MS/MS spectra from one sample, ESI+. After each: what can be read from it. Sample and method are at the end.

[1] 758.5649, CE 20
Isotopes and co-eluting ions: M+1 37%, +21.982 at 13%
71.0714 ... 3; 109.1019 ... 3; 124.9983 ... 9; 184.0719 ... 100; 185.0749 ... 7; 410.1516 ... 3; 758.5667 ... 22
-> phosphatidylcholine; PC 34:2; C42H80NO8P; [M+H]+. Only the total of carbons and double bonds is known. It comes off at 12.2 min.
Assigned peaks: 758.5667 = precursor; 184.0719 = C5H15NO4P+

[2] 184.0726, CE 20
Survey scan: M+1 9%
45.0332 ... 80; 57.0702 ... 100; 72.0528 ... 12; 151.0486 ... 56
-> The ion is C5H15NO4P+. Possibly formed in the source. It comes off at 11.9 min.
Assigned peaks: 57.0702 = C4H9+; 45.0332 = C2H5O+

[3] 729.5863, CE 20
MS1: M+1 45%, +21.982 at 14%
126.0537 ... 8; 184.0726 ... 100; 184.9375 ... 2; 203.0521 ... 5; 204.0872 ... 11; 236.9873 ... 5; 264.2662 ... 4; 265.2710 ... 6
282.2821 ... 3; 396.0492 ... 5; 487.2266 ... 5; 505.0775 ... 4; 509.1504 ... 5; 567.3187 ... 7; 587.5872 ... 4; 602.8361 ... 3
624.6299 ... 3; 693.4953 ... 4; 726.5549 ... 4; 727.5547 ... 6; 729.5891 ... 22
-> Level 3: SM 36:2;O2 | C41H81N2O6P | [M+H]+. It comes off at 12.1 min.
Assigned peaks: 729.5891 = precursor; 184.0726 = C5H15NO4P+; 126.0537 = C6H8NO2+

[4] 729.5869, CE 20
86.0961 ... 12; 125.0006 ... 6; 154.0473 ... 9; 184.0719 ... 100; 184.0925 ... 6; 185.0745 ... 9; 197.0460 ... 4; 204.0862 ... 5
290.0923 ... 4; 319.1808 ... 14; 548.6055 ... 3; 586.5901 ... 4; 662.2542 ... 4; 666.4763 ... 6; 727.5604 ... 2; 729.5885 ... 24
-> Lipid SM 36:2;O2 (C41H81N2O6P, [M+H]+); chains and positions are not fixed. It comes off at 12.1 min.
Assigned peaks: 729.5885 = precursor; 184.0719 = C5H15NO4P+; 86.0961 = C5H12N+

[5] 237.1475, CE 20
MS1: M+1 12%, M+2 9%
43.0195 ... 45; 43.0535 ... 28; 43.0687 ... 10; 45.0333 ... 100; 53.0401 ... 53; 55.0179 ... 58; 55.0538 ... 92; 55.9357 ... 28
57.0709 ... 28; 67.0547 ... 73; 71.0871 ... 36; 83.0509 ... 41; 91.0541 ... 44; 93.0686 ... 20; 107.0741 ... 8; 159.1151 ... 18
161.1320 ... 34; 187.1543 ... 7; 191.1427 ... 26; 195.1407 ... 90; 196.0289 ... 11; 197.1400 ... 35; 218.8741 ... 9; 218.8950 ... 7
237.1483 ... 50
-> The ion is C14H21O3+. It comes off at 12.1 min.
Assigned peaks: 237.1483 = precursor; 191.1427 = C13H19O+; 161.1320 = C12H17+; 93.0686 = C7H9+; 91.0541 = C7H7+; 67.0547 = C5H7+; 55.0538 = C4H7+; 55.0179 = C3H3O+; 45.0333 = C2H5O+; 43.0535 = C3H7+
Ranked candidates for C14H20O3 [M+H]+: 10-methoxy-11-methyldodeca-2,4,6,10-tetraenoic acid, COC(CCC=CC=CC=CC(=O)O)=C(C)C: 0.12; something else: 0.88

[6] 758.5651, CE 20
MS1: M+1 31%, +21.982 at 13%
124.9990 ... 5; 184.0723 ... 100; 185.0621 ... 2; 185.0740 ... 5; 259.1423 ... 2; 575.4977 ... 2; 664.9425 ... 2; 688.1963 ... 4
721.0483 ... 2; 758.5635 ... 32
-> [M+H]+ of PC 34:2, C42H80NO8P (rule-based lipid annotation). It comes off at 12.0 min.
Assigned peaks: 758.5635 = precursor; 184.0723 = C5H15NO4P+; 124.9990 = C2H6O4P+

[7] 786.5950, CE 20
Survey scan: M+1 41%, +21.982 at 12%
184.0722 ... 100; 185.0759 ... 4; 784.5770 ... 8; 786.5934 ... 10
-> Level 3: PC 36:2 | C44H84NO8P | [M+H]+. Only the total of carbons and double bonds is known. It comes off at 12.0 min.
Assigned peaks: 786.5934 = precursor; 184.0722 = C5H15NO4P+

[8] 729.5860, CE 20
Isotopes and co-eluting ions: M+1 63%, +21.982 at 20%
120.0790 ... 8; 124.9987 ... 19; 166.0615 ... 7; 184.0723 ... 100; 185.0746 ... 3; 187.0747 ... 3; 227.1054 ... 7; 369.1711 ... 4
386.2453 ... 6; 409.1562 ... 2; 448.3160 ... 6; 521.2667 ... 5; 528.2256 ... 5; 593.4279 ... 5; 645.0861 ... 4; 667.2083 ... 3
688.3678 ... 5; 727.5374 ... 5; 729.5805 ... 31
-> [M+H]+ of SM 36:2;O2, C41H81N2O6P (rule-based lipid annotation). It comes off at 12.1 min.
Assigned peaks: 729.5805 = precursor; 448.3160 = C23H47NO5P+; 227.1054 = C15H15O2+; 184.0723 = C5H15NO4P+; 166.0615 = C5H13NO3P+; 124.9987 = C2H6O4P+

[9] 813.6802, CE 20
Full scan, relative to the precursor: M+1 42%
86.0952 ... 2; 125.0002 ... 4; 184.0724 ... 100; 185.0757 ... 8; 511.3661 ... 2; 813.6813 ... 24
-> [M+H]+ of SM 42:2;O2, C47H93N2O6P (rule-based lipid annotation). Only the total of carbons and double bonds is known. It comes off at 12.1 min.
Assigned peaks: 813.6813 = precursor; 184.0724 = C5H15NO4P+; 125.0002 = C2H6O4P+

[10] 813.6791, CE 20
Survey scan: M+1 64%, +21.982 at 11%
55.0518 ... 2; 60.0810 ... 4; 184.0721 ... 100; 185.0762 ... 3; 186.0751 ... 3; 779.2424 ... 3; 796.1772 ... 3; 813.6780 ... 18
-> Fragments are those of a sphingomyelin. Mass fits SM 42:2;O2, C47H93N2O6P, as [M+H]+. It comes off at 12.1 min.
Assigned peaks: 813.6780 = precursor; 184.0721 = C5H15NO4P+

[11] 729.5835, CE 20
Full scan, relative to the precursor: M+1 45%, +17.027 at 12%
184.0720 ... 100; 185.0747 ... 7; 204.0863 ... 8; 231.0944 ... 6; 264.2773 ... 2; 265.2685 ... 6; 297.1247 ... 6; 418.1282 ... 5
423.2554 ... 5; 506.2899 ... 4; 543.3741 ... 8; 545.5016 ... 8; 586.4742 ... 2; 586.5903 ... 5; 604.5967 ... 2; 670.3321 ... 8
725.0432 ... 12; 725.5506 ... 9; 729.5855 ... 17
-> No annotation. It comes off at 12.0 min.

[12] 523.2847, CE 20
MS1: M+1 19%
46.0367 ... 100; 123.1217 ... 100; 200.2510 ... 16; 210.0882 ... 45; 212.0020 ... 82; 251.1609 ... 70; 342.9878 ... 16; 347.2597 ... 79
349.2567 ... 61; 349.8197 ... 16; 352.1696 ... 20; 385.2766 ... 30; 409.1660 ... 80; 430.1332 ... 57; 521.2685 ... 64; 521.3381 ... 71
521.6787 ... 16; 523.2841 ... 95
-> Unknown. It comes off at 11.9 min.

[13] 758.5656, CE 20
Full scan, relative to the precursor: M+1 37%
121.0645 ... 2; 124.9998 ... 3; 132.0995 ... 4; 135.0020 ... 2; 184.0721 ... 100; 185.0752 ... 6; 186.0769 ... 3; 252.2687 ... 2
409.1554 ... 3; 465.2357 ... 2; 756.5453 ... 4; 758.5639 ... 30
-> Level 3: PC 34:2 | C42H80NO8P | [M+H]+. Sum composition; the individual chains are not resolved. It comes off at 12.2 min.
Assigned peaks: 758.5639 = precursor; 184.0721 = C5H15NO4P+

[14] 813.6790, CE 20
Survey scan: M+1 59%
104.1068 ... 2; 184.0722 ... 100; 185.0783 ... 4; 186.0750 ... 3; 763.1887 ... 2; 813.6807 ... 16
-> sphingomyelin; SM 42:2;O2; C47H93N2O6P; [M+H]+. It comes off at 12.1 min.
Assigned peaks: 813.6807 = precursor; 184.0722 = C5H15NO4P+

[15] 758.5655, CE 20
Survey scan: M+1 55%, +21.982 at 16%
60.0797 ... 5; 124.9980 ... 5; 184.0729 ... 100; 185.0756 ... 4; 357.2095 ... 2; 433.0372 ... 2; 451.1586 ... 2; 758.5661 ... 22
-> Fragments are those of a phosphatidylcholine. Mass fits PC 34:2, C42H80NO8P, as [M+H]+. Sum composition; the individual chains are not resolved. It comes off at 11.9 min.
Assigned peaks: 758.5661 = precursor; 184.0729 = C5H15NO4P+; 60.0797 = C3H10N+

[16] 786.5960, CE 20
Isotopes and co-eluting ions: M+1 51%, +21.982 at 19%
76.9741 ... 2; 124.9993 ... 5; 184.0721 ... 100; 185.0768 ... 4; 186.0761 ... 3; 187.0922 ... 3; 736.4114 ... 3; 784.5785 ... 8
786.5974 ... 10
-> Fragments are those of a phosphatidylcholine. Mass fits PC 36:2, C44H84NO8P, as [M+H]+. It comes off at 12.1 min.
Assigned peaks: 786.5974 = precursor; 184.0721 = C5H15NO4P+; 124.9993 = C2H6O4P+

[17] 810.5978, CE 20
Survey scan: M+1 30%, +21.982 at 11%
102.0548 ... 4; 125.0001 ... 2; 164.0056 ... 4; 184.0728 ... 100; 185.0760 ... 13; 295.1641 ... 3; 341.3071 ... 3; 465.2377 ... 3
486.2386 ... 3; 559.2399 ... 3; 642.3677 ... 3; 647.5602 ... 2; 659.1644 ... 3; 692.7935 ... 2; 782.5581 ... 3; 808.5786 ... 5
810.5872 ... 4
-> phosphatidylcholine; PC 38:4; C46H84NO8P; [M+H]+. Sum composition; the individual chains are not resolved. It comes off at 11.9 min.
Assigned peaks: 184.0728 = C5H15NO4P+

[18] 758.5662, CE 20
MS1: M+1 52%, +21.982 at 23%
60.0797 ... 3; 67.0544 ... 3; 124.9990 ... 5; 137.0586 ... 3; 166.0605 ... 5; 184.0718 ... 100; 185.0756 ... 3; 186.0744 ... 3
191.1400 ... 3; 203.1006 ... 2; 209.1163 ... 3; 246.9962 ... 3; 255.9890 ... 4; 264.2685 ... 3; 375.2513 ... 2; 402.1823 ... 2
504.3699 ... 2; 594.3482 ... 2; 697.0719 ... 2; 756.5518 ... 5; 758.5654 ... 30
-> PC 34:2, C42H80NO8P, [M+H]+; phosphatidylcholine by its class-specific fragments. Only the total of carbons and double bonds is known. It comes off at 12.2 min.
Assigned peaks: 758.5654 = precursor; 184.0718 = C5H15NO4P+; 124.9990 = C2H6O4P+

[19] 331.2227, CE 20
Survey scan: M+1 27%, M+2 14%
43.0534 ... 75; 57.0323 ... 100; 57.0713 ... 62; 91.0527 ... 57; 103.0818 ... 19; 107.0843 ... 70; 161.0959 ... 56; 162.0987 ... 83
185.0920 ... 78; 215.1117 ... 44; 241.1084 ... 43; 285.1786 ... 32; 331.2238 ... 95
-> Unknown. It comes off at 12.2 min.

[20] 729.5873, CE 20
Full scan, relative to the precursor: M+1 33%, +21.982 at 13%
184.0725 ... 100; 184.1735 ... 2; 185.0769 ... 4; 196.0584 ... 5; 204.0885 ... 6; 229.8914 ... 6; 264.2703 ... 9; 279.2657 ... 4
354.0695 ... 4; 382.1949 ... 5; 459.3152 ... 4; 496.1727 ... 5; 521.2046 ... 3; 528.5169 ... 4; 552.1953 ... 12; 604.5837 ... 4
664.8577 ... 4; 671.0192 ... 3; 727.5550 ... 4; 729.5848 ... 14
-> Lipid: SM 36:2;O2 (C41H81N2O6P, [M+H]+). It comes off at 12.1 min.
Assigned peaks: 729.5848 = precursor; 184.0725 = C5H15NO4P+

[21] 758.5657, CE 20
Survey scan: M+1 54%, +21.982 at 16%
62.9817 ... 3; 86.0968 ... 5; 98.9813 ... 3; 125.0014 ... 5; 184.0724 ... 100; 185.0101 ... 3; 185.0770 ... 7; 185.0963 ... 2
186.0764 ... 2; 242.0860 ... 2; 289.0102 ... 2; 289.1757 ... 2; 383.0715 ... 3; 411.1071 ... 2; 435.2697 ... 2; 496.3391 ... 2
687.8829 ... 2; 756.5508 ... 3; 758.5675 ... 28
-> phosphatidylcholine; PC 34:2; C42H80NO8P; [M+H]+. It comes off at 11.9 min.
Assigned peaks: 758.5675 = precursor; 184.0724 = C5H15NO4P+; 86.0968 = C5H12N+

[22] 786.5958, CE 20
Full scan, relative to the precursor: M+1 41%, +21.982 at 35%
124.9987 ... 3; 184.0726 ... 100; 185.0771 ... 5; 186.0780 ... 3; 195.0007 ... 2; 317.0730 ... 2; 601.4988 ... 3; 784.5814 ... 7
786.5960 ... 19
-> Lipid: PC 36:2 (C44H84NO8P, [M+H]+). It comes off at 12.1 min.
Assigned peaks: 786.5960 = precursor; 184.0726 = C5H15NO4P+

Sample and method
Species: Homo sapiens
MS platform: Bruker TIMS tof MS
Material: urine
Extract: FASP residue (concentrate)
Sample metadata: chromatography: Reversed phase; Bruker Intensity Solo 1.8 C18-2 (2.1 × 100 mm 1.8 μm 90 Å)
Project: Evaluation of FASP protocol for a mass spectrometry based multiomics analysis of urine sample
